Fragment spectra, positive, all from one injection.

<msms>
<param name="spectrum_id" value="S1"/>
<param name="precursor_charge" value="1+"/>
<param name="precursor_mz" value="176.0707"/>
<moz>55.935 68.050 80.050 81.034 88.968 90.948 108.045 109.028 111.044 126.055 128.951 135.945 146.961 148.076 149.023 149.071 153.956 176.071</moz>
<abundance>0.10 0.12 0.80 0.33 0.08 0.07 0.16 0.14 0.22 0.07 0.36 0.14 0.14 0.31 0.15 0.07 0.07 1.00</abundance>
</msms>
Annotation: Composition C10H10NO2+; not identified further. May be an in-source fragment. It comes off at 0.1 min.
Annotated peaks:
  m/z 176.071 precursor
  m/z 148.076 C9H10NO+
  m/z 126.055 C6H8NO2+
  m/z 111.044 C6H7O2+
  m/z 109.028 C6H5O2+
  m/z 108.045 C6H6NO+
  m/z 81.034 C5H5O+
  m/z 80.050 C5H6N+
  m/z 68.050 C4H6N+

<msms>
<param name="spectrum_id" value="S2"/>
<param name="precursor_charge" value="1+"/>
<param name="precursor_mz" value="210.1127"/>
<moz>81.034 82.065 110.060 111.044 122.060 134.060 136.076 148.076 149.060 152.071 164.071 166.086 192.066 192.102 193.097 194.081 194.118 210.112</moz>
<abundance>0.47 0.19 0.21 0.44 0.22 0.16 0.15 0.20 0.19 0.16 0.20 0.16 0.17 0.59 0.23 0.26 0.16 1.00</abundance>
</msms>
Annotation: Composition C11H16NO3+; not identified further. It comes off at 0.2 min.
Annotated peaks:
  m/z 210.112 precursor
  m/z 194.081 C10H12NO3+
  m/z 192.102 C11H14NO2+
  m/z 166.086 C9H12NO2+
  m/z 164.071 C9H10NO2+
  m/z 152.071 C8H10NO2+
  m/z 149.060 C9H9O2+
  m/z 148.076 C9H10NO+
  m/z 136.076 C8H10NO+
  m/z 134.060 C8H8NO+
  m/z 122.060 C7H8NO+
  m/z 111.044 C6H7O2+
  m/z 110.060 C6H8NO+
  m/z 82.065 C5H8N+
  m/z 81.034 C5H5O+

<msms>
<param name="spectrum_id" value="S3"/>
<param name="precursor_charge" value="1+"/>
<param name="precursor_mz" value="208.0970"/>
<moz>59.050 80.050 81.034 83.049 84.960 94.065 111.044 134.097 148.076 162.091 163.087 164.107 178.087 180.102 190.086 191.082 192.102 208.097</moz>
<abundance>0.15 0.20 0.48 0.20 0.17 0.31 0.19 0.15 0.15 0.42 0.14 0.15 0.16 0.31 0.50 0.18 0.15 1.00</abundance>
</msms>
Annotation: Composition C11H14NO3+; not identified further. It comes off at 0.3 min.
Annotated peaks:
  m/z 208.097 precursor
  m/z 190.086 C11H12NO2+
  m/z 180.102 C10H14NO2+
  m/z 178.087 C10H12NO2+
  m/z 164.107 C10H14NO+
  m/z 162.091 C10H12NO+
  m/z 148.076 C9H10NO+
  m/z 134.097 C9H12N+
  m/z 111.044 C6H7O2+
  m/z 94.065 C6H8N+
  m/z 83.049 C5H7O+
  m/z 81.034 C5H5O+
  m/z 80.050 C5H6N+
  m/z 59.050 C3H7O+

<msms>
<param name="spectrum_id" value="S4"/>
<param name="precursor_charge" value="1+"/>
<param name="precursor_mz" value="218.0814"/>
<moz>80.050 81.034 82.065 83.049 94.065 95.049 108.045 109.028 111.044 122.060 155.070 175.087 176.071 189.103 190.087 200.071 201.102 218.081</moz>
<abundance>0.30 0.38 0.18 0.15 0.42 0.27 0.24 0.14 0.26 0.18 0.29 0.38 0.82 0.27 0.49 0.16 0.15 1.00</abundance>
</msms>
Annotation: Composition C12H12NO3+; not identified further. It comes off at 0.3 min.
Annotated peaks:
  m/z 218.081 precursor
  m/z 200.071 C12H10NO2+
  m/z 190.087 C11H12NO2+
  m/z 176.071 C10H10NO2+
  m/z 122.060 C7H8NO+
  m/z 111.044 C6H7O2+
  m/z 109.028 C6H5O2+
  m/z 108.045 C6H6NO+
  m/z 95.049 C6H7O+
  m/z 94.065 C6H8N+
  m/z 83.049 C5H7O+
  m/z 82.065 C5H8N+
  m/z 81.034 C5H5O+
  m/z 80.050 C5H6N+

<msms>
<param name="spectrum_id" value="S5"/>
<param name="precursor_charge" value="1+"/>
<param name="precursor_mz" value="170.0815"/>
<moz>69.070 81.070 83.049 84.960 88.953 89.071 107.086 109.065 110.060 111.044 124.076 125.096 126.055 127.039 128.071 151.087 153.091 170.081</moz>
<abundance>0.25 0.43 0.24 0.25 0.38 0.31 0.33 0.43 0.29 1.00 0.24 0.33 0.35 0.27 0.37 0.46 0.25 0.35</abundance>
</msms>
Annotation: Composition C8H12NO3+; not identified further. It comes off at 0.5 min.
Annotated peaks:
  m/z 170.081 precursor
  m/z 128.071 C6H10NO2+
  m/z 127.039 C6H7O3+
  m/z 126.055 C6H8NO2+
  m/z 124.076 C7H10NO+
  m/z 111.044 C6H7O2+
  m/z 110.060 C6H8NO+
  m/z 109.065 C7H9O+
  m/z 83.049 C5H7O+
  m/z 81.070 C6H9+
  m/z 69.070 C5H9+

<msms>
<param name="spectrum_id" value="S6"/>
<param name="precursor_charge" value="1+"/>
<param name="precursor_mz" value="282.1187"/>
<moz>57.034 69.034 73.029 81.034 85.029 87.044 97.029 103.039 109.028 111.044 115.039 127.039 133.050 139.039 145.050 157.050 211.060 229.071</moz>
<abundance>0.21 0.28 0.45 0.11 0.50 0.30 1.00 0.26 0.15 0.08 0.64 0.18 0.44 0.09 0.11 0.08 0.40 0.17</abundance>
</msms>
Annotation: Composition C10H20NO8+; not identified further. It comes off at 0.7 min.
Annotated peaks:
  m/z 229.071 C10H13O6+
  m/z 211.060 C10H11O5+
  m/z 157.050 C7H9O4+
  m/z 145.050 C6H9O4+
  m/z 139.039 C7H7O3+
  m/z 133.050 C5H9O4+
  m/z 127.039 C6H7O3+
  m/z 115.039 C5H7O3+
  m/z 111.044 C6H7O2+
  m/z 109.028 C6H5O2+
  m/z 103.039 C4H7O3+
  m/z 97.029 C5H5O2+
  m/z 87.044 C4H7O2+
  m/z 85.029 C4H5O2+
  m/z 81.034 C5H5O+
  m/z 73.029 C3H5O2+
  m/z 69.034 C4H5O+
  m/z 57.034 C3H5O+

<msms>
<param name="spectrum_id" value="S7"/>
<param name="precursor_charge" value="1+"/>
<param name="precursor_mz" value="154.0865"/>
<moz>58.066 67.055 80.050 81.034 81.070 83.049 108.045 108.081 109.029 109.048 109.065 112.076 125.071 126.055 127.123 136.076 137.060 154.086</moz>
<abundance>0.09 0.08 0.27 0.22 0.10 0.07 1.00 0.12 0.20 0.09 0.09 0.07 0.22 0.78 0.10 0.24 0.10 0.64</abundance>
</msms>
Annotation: Composition C8H12NO2+; not identified further. It comes off at 0.7 min.
Annotated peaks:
  m/z 154.086 precursor
  m/z 137.060 C8H9O2+
  m/z 136.076 C8H10NO+
  m/z 126.055 C6H8NO2+
  m/z 112.076 C6H10NO+
  m/z 109.065 C7H9O+
  m/z 109.029 C6H5O2+
  m/z 108.081 C7H10N+
  m/z 108.045 C6H6NO+
  m/z 83.049 C5H7O+
  m/z 81.070 C6H9+
  m/z 81.034 C5H5O+
  m/z 80.050 C5H6N+
  m/z 67.055 C5H7+
  m/z 58.066 C3H8N+

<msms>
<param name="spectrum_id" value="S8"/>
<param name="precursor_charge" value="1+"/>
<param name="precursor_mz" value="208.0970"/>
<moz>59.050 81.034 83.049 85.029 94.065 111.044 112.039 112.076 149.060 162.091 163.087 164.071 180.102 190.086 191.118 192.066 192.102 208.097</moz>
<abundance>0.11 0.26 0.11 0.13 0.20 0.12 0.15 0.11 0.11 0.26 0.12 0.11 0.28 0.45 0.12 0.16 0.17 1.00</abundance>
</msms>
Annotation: C11H14NO3+; most likely C11H13NO3 as [M+H]+. No structure assigned. It comes off at 1.2 min.
Structure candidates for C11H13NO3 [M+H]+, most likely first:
  N-acetylphenylalanine, CC(=O)NC(Cc1ccccc1)C(=O)O 0.12
  other 0.88
Annotated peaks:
  m/z 208.097 precursor
  m/z 192.066 C10H10NO3+
  m/z 190.086 C11H12NO2+
  m/z 180.102 C10H14NO2+
  m/z 164.071 C9H10NO2+
  m/z 162.091 C10H12NO+
  m/z 149.060 C9H9O2+
  m/z 112.076 C6H10NO+
  m/z 112.039 C5H6NO2+
  m/z 111.044 C6H7O2+
  m/z 94.065 C6H8N+
  m/z 85.029 C4H5O2+
  m/z 83.049 C5H7O+
  m/z 81.034 C5H5O+
  m/z 59.050 C3H7O+

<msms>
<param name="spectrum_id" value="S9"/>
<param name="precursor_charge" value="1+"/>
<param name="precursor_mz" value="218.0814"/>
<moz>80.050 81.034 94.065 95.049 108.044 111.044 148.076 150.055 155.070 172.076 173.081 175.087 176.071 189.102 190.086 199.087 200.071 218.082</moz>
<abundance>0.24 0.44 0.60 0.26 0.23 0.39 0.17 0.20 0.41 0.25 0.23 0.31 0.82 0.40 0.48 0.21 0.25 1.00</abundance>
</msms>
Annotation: Composition C12H12NO3+; not identified further. It comes off at 1.3 min.
Annotated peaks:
  m/z 218.082 precursor
  m/z 200.071 C12H10NO2+
  m/z 190.086 C11H12NO2+
  m/z 176.071 C10H10NO2+
  m/z 172.076 C11H10NO+
  m/z 150.055 C8H8NO2+
  m/z 148.076 C9H10NO+
  m/z 111.044 C6H7O2+
  m/z 108.044 C6H6NO+
  m/z 95.049 C6H7O+
  m/z 94.065 C6H8N+
  m/z 81.034 C5H5O+
  m/z 80.050 C5H6N+

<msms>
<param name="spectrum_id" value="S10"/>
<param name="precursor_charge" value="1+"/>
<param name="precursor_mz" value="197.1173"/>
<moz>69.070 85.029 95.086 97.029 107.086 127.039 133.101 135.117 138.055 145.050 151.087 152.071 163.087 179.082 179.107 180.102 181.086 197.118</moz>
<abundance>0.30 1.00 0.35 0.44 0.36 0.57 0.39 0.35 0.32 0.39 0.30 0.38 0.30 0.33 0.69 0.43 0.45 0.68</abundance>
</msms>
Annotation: The ion is best explained as C11H17O3+. It comes off at 1.5 min.
Annotated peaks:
  m/z 197.118 precursor
  m/z 181.086 C10H13O3+
  m/z 179.107 C11H15O2+
  m/z 135.117 C10H15+
  m/z 133.101 C10H13+
  m/z 127.039 C6H7O3+
  m/z 107.086 C8H11+
  m/z 97.029 C5H5O2+
  m/z 95.086 C7H11+
  m/z 85.029 C4H5O2+
  m/z 69.070 C5H9+

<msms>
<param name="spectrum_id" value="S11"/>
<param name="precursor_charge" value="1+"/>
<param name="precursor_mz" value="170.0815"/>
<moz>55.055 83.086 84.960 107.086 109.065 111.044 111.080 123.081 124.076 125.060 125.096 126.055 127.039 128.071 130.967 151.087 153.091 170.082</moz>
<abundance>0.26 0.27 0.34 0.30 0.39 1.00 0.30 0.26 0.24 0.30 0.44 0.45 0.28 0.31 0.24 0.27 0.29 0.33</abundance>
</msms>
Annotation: Composition C8H12NO3+; not identified further. It comes off at 1.7 min.
Annotated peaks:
  m/z 170.082 precursor
  m/z 128.071 C6H10NO2+
  m/z 127.039 C6H7O3+
  m/z 126.055 C6H8NO2+
  m/z 125.060 C7H9O2+
  m/z 124.076 C7H10NO+
  m/z 111.080 C7H11O+
  m/z 111.044 C6H7O2+
  m/z 109.065 C7H9O+
  m/z 83.086 C6H11+
  m/z 55.055 C4H7+

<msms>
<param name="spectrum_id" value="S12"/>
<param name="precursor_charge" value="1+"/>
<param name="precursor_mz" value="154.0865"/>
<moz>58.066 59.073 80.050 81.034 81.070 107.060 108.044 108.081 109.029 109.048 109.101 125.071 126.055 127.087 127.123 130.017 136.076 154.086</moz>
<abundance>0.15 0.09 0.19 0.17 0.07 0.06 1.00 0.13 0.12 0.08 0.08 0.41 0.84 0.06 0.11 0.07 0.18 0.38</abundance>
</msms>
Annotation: Composition C8H12NO2+; not identified further. It comes off at 2.8 min.
Annotated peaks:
  m/z 154.086 precursor
  m/z 136.076 C8H10NO+
  m/z 126.055 C6H8NO2+
  m/z 109.029 C6H5O2+
  m/z 108.081 C7H10N+
  m/z 108.044 C6H6NO+
  m/z 81.070 C6H9+
  m/z 81.034 C5H5O+
  m/z 80.050 C5H6N+
  m/z 58.066 C3H8N+

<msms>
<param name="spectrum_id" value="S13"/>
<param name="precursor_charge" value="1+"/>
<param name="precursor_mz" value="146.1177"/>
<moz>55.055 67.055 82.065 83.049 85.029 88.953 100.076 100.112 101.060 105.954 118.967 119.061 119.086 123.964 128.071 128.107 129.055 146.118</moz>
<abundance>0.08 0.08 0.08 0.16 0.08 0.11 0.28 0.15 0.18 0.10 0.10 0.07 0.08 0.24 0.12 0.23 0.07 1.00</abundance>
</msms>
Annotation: Composition C7H16NO2+; not identified further. It comes off at 3.0 min.
Annotated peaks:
  m/z 146.118 precursor
  m/z 128.107 C7H14NO+
  m/z 101.060 C5H9O2+
  m/z 100.112 C6H14N+
  m/z 100.076 C5H10NO+
  m/z 83.049 C5H7O+
  m/z 82.065 C5H8N+
  m/z 67.055 C5H7+
  m/z 55.055 C4H7+

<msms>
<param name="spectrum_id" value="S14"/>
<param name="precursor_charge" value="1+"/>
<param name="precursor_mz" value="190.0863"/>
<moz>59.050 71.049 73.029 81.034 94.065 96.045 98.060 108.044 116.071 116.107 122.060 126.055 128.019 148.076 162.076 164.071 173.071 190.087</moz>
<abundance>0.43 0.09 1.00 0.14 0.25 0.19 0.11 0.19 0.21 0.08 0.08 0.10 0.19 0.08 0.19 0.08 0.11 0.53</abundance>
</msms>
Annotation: Tentative composition C11H12NO2+. It comes off at 3.6 min.
Annotated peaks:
  m/z 190.087 precursor
  m/z 164.071 C9H10NO2+
  m/z 148.076 C9H10NO+
  m/z 126.055 C6H8NO2+
  m/z 122.060 C7H8NO+
  m/z 108.044 C6H6NO+
  m/z 98.060 C5H8NO+
  m/z 96.045 C5H6NO+
  m/z 94.065 C6H8N+
  m/z 81.034 C5H5O+
  m/z 73.029 C3H5O2+
  m/z 71.049 C4H7O+
  m/z 59.050 C3H7O+

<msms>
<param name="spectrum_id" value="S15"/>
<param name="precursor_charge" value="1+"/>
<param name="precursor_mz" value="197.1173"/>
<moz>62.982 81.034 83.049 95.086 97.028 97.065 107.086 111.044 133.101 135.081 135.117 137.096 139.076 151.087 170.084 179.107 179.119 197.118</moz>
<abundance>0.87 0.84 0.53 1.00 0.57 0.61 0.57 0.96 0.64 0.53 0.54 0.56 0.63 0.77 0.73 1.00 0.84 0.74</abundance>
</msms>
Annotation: Composition C11H17O3+; not identified further. It comes off at 3.6 min.
Annotated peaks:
  m/z 197.118 precursor
  m/z 179.107 C11H15O2+
  m/z 139.076 C8H11O2+
  m/z 137.096 C9H13O+
  m/z 135.117 C10H15+
  m/z 135.081 C9H11O+
  m/z 133.101 C10H13+
  m/z 111.044 C6H7O2+
  m/z 107.086 C8H11+
  m/z 97.065 C6H9O+
  m/z 97.028 C5H5O2+
  m/z 95.086 C7H11+
  m/z 83.049 C5H7O+
  m/z 81.034 C5H5O+

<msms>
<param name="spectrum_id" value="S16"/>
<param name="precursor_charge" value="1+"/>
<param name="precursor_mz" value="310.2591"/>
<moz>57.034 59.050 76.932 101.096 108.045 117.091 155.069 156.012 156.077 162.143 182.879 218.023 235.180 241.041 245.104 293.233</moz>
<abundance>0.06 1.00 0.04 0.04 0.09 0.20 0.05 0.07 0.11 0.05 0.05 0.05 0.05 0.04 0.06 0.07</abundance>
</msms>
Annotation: C15H36NO5+; most likely C15H32O5 as [M+NH4]+. No structure assigned. Likely class: Organooxygen compounds. It comes off at 3.8 min.
Structure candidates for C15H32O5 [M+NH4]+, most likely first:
  CC(O)COC(C)COC(C)COC(C)COC(C)C 0.26
  2-[2-[2-(2-propoxypropoxy)propoxy]propoxy]propan-1-ol, CCCOC(C)COC(C)COC(C)COC(C)CO (in silico) 0.08
  CCCOCC(C)OCC(C)OCC(C)OCC(C)O 0.07
  CC(C)OC(C)COC(C)COC(C)COC(C)CO 0.05
  other 0.54
Annotated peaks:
  m/z 293.233 C15H33O5+
  m/z 117.091 C6H13O2+
  m/z 101.096 C6H13O+
  m/z 59.050 C3H7O+
  m/z 57.034 C3H5O+

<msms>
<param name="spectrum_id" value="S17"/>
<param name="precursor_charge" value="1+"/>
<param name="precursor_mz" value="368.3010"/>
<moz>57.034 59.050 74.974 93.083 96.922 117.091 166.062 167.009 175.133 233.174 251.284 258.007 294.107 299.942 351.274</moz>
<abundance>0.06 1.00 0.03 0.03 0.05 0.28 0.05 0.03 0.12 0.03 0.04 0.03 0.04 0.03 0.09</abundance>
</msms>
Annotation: C18H42NO6+; most likely C18H38O6 as [M+NH4]+. No structure assigned. Likely class: Organooxygen compounds. It comes off at 4.1 min.
Structure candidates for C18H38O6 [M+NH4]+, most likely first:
  CCCOC(C)COC(C)COC(C)COC(C)COC(C)CO 0.18
  CC(O)COC(C)COC(C)COC(C)COC(C)COC(C)C (in silico) 0.13
  CCCOCC(C)OCC(C)OCC(C)OCC(C)OCC(C)O 0.08
  CC(C)OC(C)COC(C)COC(C)COC(C)COC(C)CO 0.03
  other 0.58
Annotated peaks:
  m/z 351.274 C18H39O6+
  m/z 175.133 C9H19O3+
  m/z 117.091 C6H13O2+
  m/z 59.050 C3H7O+
  m/z 57.034 C3H5O+

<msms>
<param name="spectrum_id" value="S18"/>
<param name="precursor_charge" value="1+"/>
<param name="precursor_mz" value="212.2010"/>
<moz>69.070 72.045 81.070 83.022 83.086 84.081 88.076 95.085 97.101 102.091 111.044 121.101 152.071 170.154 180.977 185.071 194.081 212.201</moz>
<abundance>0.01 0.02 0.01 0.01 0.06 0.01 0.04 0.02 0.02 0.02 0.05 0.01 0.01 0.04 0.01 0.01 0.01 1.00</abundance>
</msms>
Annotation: [M+H]+ of C13H25NO: N-Ethyl-4-menthane-3-carboxamide, CCNC(=O)C1CC(C)CCC1C(C)C, or an isomer much like it. Likely class: Prenol lipids. It comes off at 4.4 min.
Structure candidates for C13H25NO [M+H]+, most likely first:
  N-Ethyl-4-menthane-3-carboxamide, CCNC(=O)C1CC(C)CCC1C(C)C 0.44
  other 0.56
Annotated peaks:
  m/z 212.201 precursor
  m/z 170.154 C10H20NO+
  m/z 102.091 C5H12NO+
  m/z 97.101 C7H13+
  m/z 95.085 C7H11+
  m/z 88.076 C4H10NO+
  m/z 84.081 C5H10N+
  m/z 83.086 C6H11+
  m/z 81.070 C6H9+
  m/z 72.045 C3H6NO+
  m/z 69.070 C5H9+

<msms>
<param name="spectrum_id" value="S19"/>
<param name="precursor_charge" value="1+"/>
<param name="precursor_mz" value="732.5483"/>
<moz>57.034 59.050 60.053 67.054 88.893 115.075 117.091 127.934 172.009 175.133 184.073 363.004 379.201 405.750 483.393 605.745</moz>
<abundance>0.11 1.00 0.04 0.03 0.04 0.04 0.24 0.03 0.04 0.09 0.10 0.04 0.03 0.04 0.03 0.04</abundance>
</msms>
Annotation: [M+NH4]+ of C36H74O13: PPG (12), CC(O)COC(C)COC(C)COC(C)COC(C)COC(C)COC(C)COC(C)COC(C)COC(C)COC(C)COC(C)CO. Likely class: Organooxygen compounds. It comes off at 4.7 min.
Structure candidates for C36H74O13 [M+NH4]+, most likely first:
  PPG (12), CC(O)COC(C)COC(C)COC(C)COC(C)COC(C)COC(C)COC(C)COC(C)COC(C)COC(C)COC(C)CO 0.92
  other 0.08
Annotated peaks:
  m/z 175.133 C9H19O3+
  m/z 117.091 C6H13O2+
  m/z 115.075 C6H11O2+
  m/z 59.050 C3H7O+
  m/z 57.034 C3H5O+

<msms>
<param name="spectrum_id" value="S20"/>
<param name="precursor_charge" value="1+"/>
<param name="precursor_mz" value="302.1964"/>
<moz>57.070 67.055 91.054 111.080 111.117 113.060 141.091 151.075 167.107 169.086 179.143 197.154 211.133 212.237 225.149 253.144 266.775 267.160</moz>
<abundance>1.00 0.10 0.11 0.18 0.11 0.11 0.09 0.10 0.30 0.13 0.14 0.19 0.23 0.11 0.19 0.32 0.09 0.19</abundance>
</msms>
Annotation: C15H28NO5+; most likely C15H24O5 as [M+NH4]+. No structure assigned. It comes off at 4.9 min.
Annotated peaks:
  m/z 267.160 C15H23O4+
  m/z 253.144 C14H21O4+
  m/z 225.149 C13H21O3+
  m/z 211.133 C12H19O3+
  m/z 197.154 C12H21O2+
  m/z 179.143 C12H19O+
  m/z 169.086 C9H13O3+
  m/z 167.107 C10H15O2+
  m/z 151.075 C9H11O2+
  m/z 141.091 C8H13O2+
  m/z 113.060 C6H9O2+
  m/z 111.117 C8H15+
  m/z 111.080 C7H11O+
  m/z 91.054 C7H7+
  m/z 67.055 C5H7+
  m/z 57.070 C4H9+

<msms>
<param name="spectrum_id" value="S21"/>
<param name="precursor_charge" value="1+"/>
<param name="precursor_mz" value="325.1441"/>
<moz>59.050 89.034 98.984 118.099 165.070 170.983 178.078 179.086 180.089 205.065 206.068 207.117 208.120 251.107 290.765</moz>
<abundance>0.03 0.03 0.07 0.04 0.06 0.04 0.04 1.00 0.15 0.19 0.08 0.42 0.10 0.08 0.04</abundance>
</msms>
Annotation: C20H21O4+; most likely C20H20O4 as [M+H]+. No structure assigned. It comes off at 5.2 min.
Structure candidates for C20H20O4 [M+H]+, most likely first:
  ethyl 9-(2-ethoxy-2-oxoethyl)fluorene-9-carboxylate, CCOC(=O)CC1(C(=O)OCC)c2ccccc2-c2ccccc21 0.30
  CCOC(=O)C1(C(=O)OCC)Cc2ccccc2-c2ccccc21 (in silico) 0.08
  diethyl 2-(9H-fluoren-9-yl)propanedioate, CCOC(=O)C(C(=O)OCC)C1c2ccccc2-c2ccccc21 0.07
  other 0.55
Annotated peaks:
  m/z 251.107 C17H15O2+
  m/z 207.117 C16H15+
  m/z 205.065 C15H9O+
  m/z 179.086 C14H11+
  m/z 165.070 C13H9+

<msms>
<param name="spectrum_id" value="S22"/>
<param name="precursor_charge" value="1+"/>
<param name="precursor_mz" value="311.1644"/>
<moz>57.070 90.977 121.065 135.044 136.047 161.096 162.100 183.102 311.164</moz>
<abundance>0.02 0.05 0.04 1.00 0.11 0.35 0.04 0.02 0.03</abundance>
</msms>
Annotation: Composition C20H23O3+; not identified further. Likely class: Linear 1,3-diarylpropanoids. It comes off at 5.3 min.
Annotated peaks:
  m/z 311.164 precursor
  m/z 161.096 C11H13O+
  m/z 135.044 C8H7O2+

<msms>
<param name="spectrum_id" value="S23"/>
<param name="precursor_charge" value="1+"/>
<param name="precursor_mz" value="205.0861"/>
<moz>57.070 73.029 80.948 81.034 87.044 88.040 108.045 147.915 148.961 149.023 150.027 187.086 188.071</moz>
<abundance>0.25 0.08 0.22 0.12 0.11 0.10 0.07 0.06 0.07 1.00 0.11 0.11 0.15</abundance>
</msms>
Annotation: Composition C12H13O3+; not identified further. It comes off at 5.6 min.
Structure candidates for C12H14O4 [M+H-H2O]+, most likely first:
  Diethyl phthalate, CCOC(=O)c1ccccc1C(=O)OCC 0.30
  Monobutyl phthalate, CCCCOC(=O)c1ccccc1C(=O)O 0.18
  other 0.52
Annotated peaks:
  m/z 149.023 C8H5O3+
  m/z 87.044 C4H7O2+
  m/z 81.034 C5H5O+
  m/z 73.029 C3H5O2+
  m/z 57.070 C4H9+

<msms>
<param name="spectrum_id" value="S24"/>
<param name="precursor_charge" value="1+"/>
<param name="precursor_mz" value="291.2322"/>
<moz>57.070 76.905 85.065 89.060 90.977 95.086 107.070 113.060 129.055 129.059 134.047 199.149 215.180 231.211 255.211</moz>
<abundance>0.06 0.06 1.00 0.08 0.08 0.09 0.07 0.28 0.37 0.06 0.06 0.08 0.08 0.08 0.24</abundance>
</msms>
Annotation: C19H31O2+; most likely C19H30O2 as [M+H]+. No structure assigned. Likely class: Steroids and steroid derivatives. It comes off at 5.7 min.
Structure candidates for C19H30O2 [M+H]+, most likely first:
  androst-5-en-3beta,17beta-diol, CC12CCC(O)CC1=CCC1C2CCC2(C)C(O)CCC12 0.25
  Cetadiol, CC12CCC3C(CC=C4CC(O)CCC43C)C1CC(O)C2 0.12
  CC12CC(=O)CC1CCC1C2CCC2(C)C1CCC2(C)O 0.07
  other 0.56
Annotated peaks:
  m/z 255.211 C19H27+
  m/z 231.211 C17H27+
  m/z 215.180 C16H23+
  m/z 113.060 C6H9O2+
  m/z 95.086 C7H11+
  m/z 85.065 C5H9O+
  m/z 57.070 C4H9+

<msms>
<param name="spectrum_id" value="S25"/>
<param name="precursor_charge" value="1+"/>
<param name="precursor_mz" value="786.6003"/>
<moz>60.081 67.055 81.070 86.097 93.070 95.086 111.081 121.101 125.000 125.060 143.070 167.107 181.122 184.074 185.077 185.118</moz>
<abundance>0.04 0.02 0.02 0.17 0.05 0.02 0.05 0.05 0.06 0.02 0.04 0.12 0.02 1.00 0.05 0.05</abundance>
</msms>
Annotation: Lipid: PC 36:2 (C44H84NO8P, [M+H]+). Sum composition; the individual chains are not resolved. It comes off at 5.9 min.
Annotated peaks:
  m/z 185.118 C10H17O3+
  m/z 184.074 C5H15NO4P+
  m/z 167.107 C10H15O2+
  m/z 143.070 C7H11O3+
  m/z 125.000 C2H6O4P+
  m/z 121.101 C9H13+
  m/z 111.081 C7H11O+
  m/z 93.070 C7H9+
  m/z 86.097 C5H12N+

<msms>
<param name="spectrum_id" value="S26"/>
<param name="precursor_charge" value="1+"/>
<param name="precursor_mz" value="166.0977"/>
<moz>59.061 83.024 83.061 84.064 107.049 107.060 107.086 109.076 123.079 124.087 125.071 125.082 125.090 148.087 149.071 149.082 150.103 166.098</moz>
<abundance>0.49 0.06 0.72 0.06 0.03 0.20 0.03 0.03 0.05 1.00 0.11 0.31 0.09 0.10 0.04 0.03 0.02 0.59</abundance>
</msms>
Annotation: C8H12N3O+; most likely C8H11N3O as [M+H]+. No structure assigned. It comes off at 8.1 min.
Structure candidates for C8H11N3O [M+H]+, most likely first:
  N-(2,5-dimethylpyrimidin-4-yl)acetamide, CC(=O)Nc1nc(C)ncc1C (in silico) 0.09
  CC(=O)Nc1cnc(C)nc1C (in silico) 0.04
  CC(=O)Nc1nc(C)cnc1C (in silico) 0.04
  other 0.83
Annotated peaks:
  m/z 166.098 precursor
  m/z 149.071 C8H9N2O+
  m/z 148.087 C8H10N3+
  m/z 125.071 C6H9N2O+
  m/z 124.087 C6H10N3+
  m/z 107.060 C6H7N2+
  m/z 83.061 C4H7N2+
  m/z 83.024 C3H3N2O+
  m/z 59.061 C2H7N2+

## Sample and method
Mass spectrometer: Q Exactive
Method: solvent blank
Run type: blank
MassIVE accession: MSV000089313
